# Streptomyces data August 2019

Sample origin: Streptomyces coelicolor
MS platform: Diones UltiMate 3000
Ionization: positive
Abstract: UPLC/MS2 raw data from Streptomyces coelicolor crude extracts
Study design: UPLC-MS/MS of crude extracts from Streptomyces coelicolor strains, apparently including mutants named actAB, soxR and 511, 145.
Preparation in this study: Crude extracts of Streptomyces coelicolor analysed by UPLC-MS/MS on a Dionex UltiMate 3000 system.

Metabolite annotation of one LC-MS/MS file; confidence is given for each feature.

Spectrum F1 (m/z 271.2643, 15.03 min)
peak_list = [(55.055,110,"C4H7+"),(57.071,487,"C4H9+"),(69.071,230,"C5H9+"),(71.087,344,"C5H11+"),(83.086,179,"C6H11+"),(85.102,169,"C6H13+"),(95.086,80,"C7H11+"),(97.065,64,"C6H9O+"),(97.102,135,"C7H13+"),(103.076,368,"C5H11O2+"),(117.091,257,"C6H13O2+"),(121.102,69,"C9H13+"),(131.107,85,"C7H15O2+"),(271.263,999,"precursor")]
Assignment: Ion C17H35O2+, likely [M+H]+ of C17H34O2; structure open. Class: Fatty Acyls.
Candidates for C17H34O2 [M+H]+, with the chance of each: Methyl hexadecanoate, CCCCCCCCCCCCCCCC(=O)OC, p=38% | other, p=62%

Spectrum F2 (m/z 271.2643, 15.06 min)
peak_list = [(55.055,109,"C4H7+"),(57.071,459,"C4H9+"),(69.071,181,"C5H9+"),(71.086,296,"C5H11+"),(81.071,67,"C6H9+"),(83.086,195,"C6H11+"),(85.102,137,"C6H13+"),(89.060,57),(95.086,82,"C7H11+"),(97.102,137,"C7H13+"),(103.076,362,"C5H11O2+"),(117.091,193,"C6H13O2+"),(131.107,66,"C7H15O2+"),(271.263,999,"precursor")]
Assignment: Ion C17H35O2+, likely [M+H]+ of C17H34O2; structure open. Class: Fatty Acyls.
Candidates for C17H34O2 [M+H]+, with the chance of each: Methyl hexadecanoate, CCCCCCCCCCCCCCCC(=O)OC, p=38% | other, p=62%

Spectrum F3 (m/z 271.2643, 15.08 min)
peak_list = [(55.055,125,"C4H7+"),(57.071,571,"C4H9+"),(69.071,226,"C5H9+"),(71.086,363,"C5H11+"),(81.071,76,"C6H9+"),(83.086,177,"C6H11+"),(85.102,157,"C6H13+"),(95.086,72,"C7H11+"),(97.102,135,"C7H13+"),(103.076,402,"C5H11O2+"),(117.091,221,"C6H13O2+"),(131.107,77,"C7H15O2+"),(135.117,68,"C10H15+"),(271.263,999,"precursor")]
Assignment: Ion C17H35O2+, likely [M+H]+ of C17H34O2; structure open. Class: Fatty Acyls.
Candidates for C17H34O2 [M+H]+, with the chance of each: Methyl hexadecanoate, CCCCCCCCCCCCCCCC(=O)OC, p=38% | other, p=62%

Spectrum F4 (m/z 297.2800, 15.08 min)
peak_list = [(57.071,681,"C4H9+"),(69.071,626,"C5H9+"),(71.087,501,"C5H11+"),(81.071,492,"C6H9+"),(83.086,999,"C6H11+"),(95.086,444,"C7H11+"),(97.102,872,"C7H13+"),(121.102,787,"C9H13+"),(123.117,357,"C9H15+"),(135.117,803,"C10H15+"),(149.133,534,"C11H17+"),(177.164,221),(247.242,834),(283.031,390)]
Assignment: The ion is C19H37O2+. Class: Fatty Acyls.

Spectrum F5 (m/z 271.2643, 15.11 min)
peak_list = [(55.055,114,"C4H7+"),(57.071,545,"C4H9+"),(69.071,200,"C5H9+"),(71.087,314,"C5H11+"),(81.071,88,"C6H9+"),(83.086,198,"C6H11+"),(85.102,146,"C6H13+"),(89.061,72),(95.086,78,"C7H11+"),(97.102,121,"C7H13+"),(103.076,390,"C5H11O2+"),(117.091,198,"C6H13O2+"),(131.107,65,"C7H15O2+"),(271.263,999,"precursor")]
Assignment: Ion C17H35O2+, likely [M+H]+ of C17H34O2; structure open. Class: Fatty Acyls.
Candidates for C17H34O2 [M+H]+, with the chance of each: Methyl hexadecanoate, CCCCCCCCCCCCCCCC(=O)OC, p=38% | other, p=62%

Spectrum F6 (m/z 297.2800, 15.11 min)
peak_list = [(57.071,768,"C4H9+"),(69.071,797,"C5H9+"),(71.086,619,"C5H11+"),(81.071,528,"C6H9+"),(83.086,999,"C6H11+"),(95.086,782,"C7H11+"),(97.102,876,"C7H13+"),(109.102,679,"C8H13+"),(121.102,791,"C9H13+"),(135.117,904,"C10H15+"),(149.133,684,"C11H17+"),(163.148,268,"C12H19+"),(247.242,909),(250.939,264)]
Assignment: The ion is C19H37O2+. Class: Fatty Acyls.

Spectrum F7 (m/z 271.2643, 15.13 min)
peak_list = [(55.055,126,"C4H7+"),(57.071,577,"C4H9+"),(69.071,207,"C5H9+"),(71.086,318,"C5H11+"),(81.071,85,"C6H9+"),(83.086,180,"C6H11+"),(85.102,189,"C6H13+"),(89.060,65),(95.086,80,"C7H11+"),(97.102,136,"C7H13+"),(103.076,423,"C5H11O2+"),(117.091,265,"C6H13O2+"),(131.107,74,"C7H15O2+"),(271.263,999,"precursor")]
Assignment: Ion C17H35O2+, likely [M+H]+ of C17H34O2; structure open. Class: Fatty Acyls.
Candidates for C17H34O2 [M+H]+, with the chance of each: Methyl hexadecanoate, CCCCCCCCCCCCCCCC(=O)OC, p=38% | other, p=62%

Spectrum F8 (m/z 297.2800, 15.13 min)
peak_list = [(57.071,633,"C4H9+"),(69.071,999,"C5H9+"),(71.087,409,"C5H11+"),(81.071,758,"C6H9+"),(83.086,896,"C6H11+"),(95.087,518,"C7H11+"),(97.102,698,"C7H13+"),(109.102,553,"C8H13+"),(111.118,517,"C8H15+"),(121.102,685,"C9H13+"),(135.117,904,"C10H15+"),(247.242,817),(265.254,442,"C18H33O+ (CH4O lost)"),(283.033,429)]
Assignment: The ion is C19H37O2+. Class: Fatty Acyls.

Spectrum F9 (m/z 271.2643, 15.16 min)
peak_list = [(55.055,126,"C4H7+"),(57.071,474,"C4H9+"),(69.071,188,"C5H9+"),(71.086,270,"C5H11+"),(81.071,85,"C6H9+"),(83.086,184,"C6H11+"),(85.102,135,"C6H13+"),(89.060,52),(95.086,69,"C7H11+"),(97.102,120,"C7H13+"),(103.076,324,"C5H11O2+"),(117.091,228,"C6H13O2+"),(131.107,59,"C7H15O2+"),(271.263,999,"precursor")]
Assignment: Ion C17H35O2+, likely [M+H]+ of C17H34O2; structure open. Class: Fatty Acyls.
Candidates for C17H34O2 [M+H]+, with the chance of each: Methyl hexadecanoate, CCCCCCCCCCCCCCCC(=O)OC, p=38% | other, p=62%

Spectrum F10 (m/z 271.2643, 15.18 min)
peak_list = [(55.055,94,"C4H7+"),(57.071,529,"C4H9+"),(69.071,237,"C5H9+"),(71.086,255,"C5H11+"),(81.071,75,"C6H9+"),(83.086,152,"C6H11+"),(85.102,130,"C6H13+"),(89.060,66),(95.086,65,"C7H11+"),(97.065,60,"C6H9O+"),(97.102,133,"C7H13+"),(103.076,347,"C5H11O2+"),(117.091,188,"C6H13O2+"),(271.263,999,"precursor")]
Assignment: Ion C17H35O2+, likely [M+H]+ of C17H34O2; structure open.
Candidates for C17H34O2 [M+H]+, with the chance of each: Methyl hexadecanoate, CCCCCCCCCCCCCCCC(=O)OC, p=38% | other, p=62%

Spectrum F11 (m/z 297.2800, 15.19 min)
peak_list = [(57.071,819,"C4H9+"),(69.071,824,"C5H9+"),(71.086,714,"C5H11+"),(81.071,656,"C6H9+"),(83.087,999,"C6H11+"),(95.086,610,"C7H11+"),(97.102,815,"C7H13+"),(111.117,493,"C8H15+"),(121.102,800,"C9H13+"),(135.117,890,"C10H15+"),(149.133,773,"C11H17+"),(163.148,287,"C12H19+"),(232.928,526),(247.242,842)]
Assignment: The ion is C19H37O2+.

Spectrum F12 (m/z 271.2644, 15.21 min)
peak_list = [(55.055,104,"C4H7+"),(57.071,553,"C4H9+"),(69.071,213,"C5H9+"),(71.087,325,"C5H11+"),(81.071,87,"C6H9+"),(83.086,158,"C6H11+"),(85.102,157,"C6H13+"),(95.086,76,"C7H11+"),(97.065,84,"C6H9O+"),(97.102,140,"C7H13+"),(103.076,377,"C5H11O2+"),(117.091,215,"C6H13O2+"),(135.117,81,"C10H15+"),(271.263,999,"precursor")]
Assignment: Ion C17H35O2+, likely [M+H]+ of C17H34O2; structure open. Class: Fatty Acyls.
Candidates for C17H34O2 [M+H]+, with the chance of each: Methyl hexadecanoate, CCCCCCCCCCCCCCCC(=O)OC, p=38% | other, p=62%

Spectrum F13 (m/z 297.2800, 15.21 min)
peak_list = [(57.071,675,"C4H9+"),(69.071,785,"C5H9+"),(71.086,495,"C5H11+"),(81.071,676,"C6H9+"),(83.086,999,"C6H11+"),(95.086,706,"C7H11+"),(97.102,833,"C7H13+"),(107.086,406,"C8H11+"),(109.102,614,"C8H13+"),(121.102,742,"C9H13+"),(135.117,846,"C10H15+"),(149.132,721,"C11H17+"),(247.242,771),(265.252,479)]
Assignment: The ion is C19H37O2+. Class: Fatty Acyls.

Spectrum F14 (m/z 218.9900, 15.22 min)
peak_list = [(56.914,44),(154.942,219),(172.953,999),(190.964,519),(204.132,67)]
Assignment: No confident match or formula.

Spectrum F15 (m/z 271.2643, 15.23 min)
peak_list = [(55.055,131,"C4H7+"),(57.071,486,"C4H9+"),(69.071,179,"C5H9+"),(71.086,295,"C5H11+"),(81.071,94,"C6H9+"),(83.086,196,"C6H11+"),(85.102,158,"C6H13+"),(89.061,81),(95.086,63,"C7H11+"),(97.065,65,"C6H9O+"),(97.102,146,"C7H13+"),(103.076,345,"C5H11O2+"),(117.091,209,"C6H13O2+"),(271.263,999,"precursor")]
Assignment: Ion C17H35O2+, likely [M+H]+ of C17H34O2; structure open. Class: Fatty Acyls.
Candidates for C17H34O2 [M+H]+, with the chance of each: Methyl hexadecanoate, CCCCCCCCCCCCCCCC(=O)OC, p=38% | other, p=62%

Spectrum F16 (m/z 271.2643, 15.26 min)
peak_list = [(55.055,104,"C4H7+"),(57.071,496,"C4H9+"),(69.071,224,"C5H9+"),(71.086,248,"C5H11+"),(81.071,85,"C6H9+"),(83.086,193,"C6H11+"),(85.102,154,"C6H13+"),(95.086,82,"C7H11+"),(97.065,67,"C6H9O+"),(97.102,110,"C7H13+"),(103.076,371,"C5H11O2+"),(117.091,202,"C6H13O2+"),(121.102,74,"C9H13+"),(271.263,999,"precursor")]
Assignment: Ion C17H35O2+, likely [M+H]+ of C17H34O2; structure open. Class: Fatty Acyls.
Candidates for C17H34O2 [M+H]+, with the chance of each: Methyl hexadecanoate, CCCCCCCCCCCCCCCC(=O)OC, p=38% | other, p=62%

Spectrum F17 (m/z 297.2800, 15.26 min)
peak_list = [(57.071,818,"C4H9+"),(69.071,819,"C5H9+"),(71.086,542,"C5H11+"),(81.071,666,"C6H9+"),(83.086,927,"C6H11+"),(95.086,757,"C7H11+"),(97.102,753,"C7H13+"),(107.086,583,"C8H11+"),(109.102,459,"C8H13+"),(111.117,584,"C8H15+"),(121.102,743,"C9H13+"),(135.117,999,"C10H15+"),(149.133,614,"C11H17+"),(247.242,886)]
Assignment: The ion is C19H37O2+. Class: Fatty Acyls.

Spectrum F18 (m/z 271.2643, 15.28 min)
peak_list = [(55.055,131,"C4H7+"),(57.071,532,"C4H9+"),(69.071,226,"C5H9+"),(71.087,289,"C5H11+"),(83.086,195,"C6H11+"),(85.102,177,"C6H13+"),(89.061,100),(95.086,86,"C7H11+"),(97.065,68,"C6H9O+"),(97.102,186,"C7H13+"),(103.076,383,"C5H11O2+"),(117.091,248,"C6H13O2+"),(131.107,75,"C7H15O2+"),(271.263,999,"precursor")]
Assignment: Ion C17H35O2+, likely [M+H]+ of C17H34O2; structure open. Class: Fatty Acyls.
Candidates for C17H34O2 [M+H]+, with the chance of each: Methyl hexadecanoate, CCCCCCCCCCCCCCCC(=O)OC, p=38% | other, p=62%

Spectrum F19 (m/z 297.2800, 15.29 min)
peak_list = [(57.071,805,"C4H9+"),(69.071,606,"C5H9+"),(71.087,482,"C5H11+"),(81.071,704,"C6H9+"),(83.086,782,"C6H11+"),(95.086,571,"C7H11+"),(97.102,999,"C7H13+"),(109.102,485,"C8H13+"),(111.117,444,"C8H15+"),(121.102,739,"C9H13+"),(135.117,786,"C10H15+"),(149.132,756),(247.242,929),(250.939,227)]
Assignment: The ion is C19H37O2+.

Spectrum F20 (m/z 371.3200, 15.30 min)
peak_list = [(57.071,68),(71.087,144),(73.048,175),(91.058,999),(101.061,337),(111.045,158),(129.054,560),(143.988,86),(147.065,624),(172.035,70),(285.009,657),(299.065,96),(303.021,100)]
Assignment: Not annotated.
